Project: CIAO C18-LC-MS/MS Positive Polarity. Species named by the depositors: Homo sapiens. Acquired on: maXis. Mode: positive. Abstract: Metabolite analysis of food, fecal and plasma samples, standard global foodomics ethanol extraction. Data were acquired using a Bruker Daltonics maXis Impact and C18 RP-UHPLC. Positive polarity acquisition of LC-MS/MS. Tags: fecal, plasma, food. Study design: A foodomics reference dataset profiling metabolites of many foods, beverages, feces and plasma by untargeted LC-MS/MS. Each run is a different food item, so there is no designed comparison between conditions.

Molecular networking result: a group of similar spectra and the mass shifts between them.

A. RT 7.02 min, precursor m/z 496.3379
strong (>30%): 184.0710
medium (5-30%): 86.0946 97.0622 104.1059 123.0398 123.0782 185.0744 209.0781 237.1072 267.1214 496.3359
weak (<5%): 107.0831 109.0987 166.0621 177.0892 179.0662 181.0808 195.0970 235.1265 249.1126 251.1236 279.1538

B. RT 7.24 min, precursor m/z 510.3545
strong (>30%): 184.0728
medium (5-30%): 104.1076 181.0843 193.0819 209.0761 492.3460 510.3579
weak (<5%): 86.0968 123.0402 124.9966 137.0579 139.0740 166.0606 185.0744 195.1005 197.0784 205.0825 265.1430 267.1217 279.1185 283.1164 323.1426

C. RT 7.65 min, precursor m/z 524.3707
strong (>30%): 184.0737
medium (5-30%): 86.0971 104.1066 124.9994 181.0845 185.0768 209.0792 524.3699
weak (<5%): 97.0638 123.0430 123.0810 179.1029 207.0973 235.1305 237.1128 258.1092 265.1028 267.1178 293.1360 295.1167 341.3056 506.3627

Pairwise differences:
C = B +CH2 (14.0162)
B = A +CH2 (14.0166)

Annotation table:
B: Lipid: LPC 17:0 (C25H52NO7P, [M+H]+).
C: Level 3: LPC 18:0 | C26H54NO7P | [M+H]+.
A: [M+H]+ of LPC 16:0, C24H50NO7P (rule-based lipid annotation).
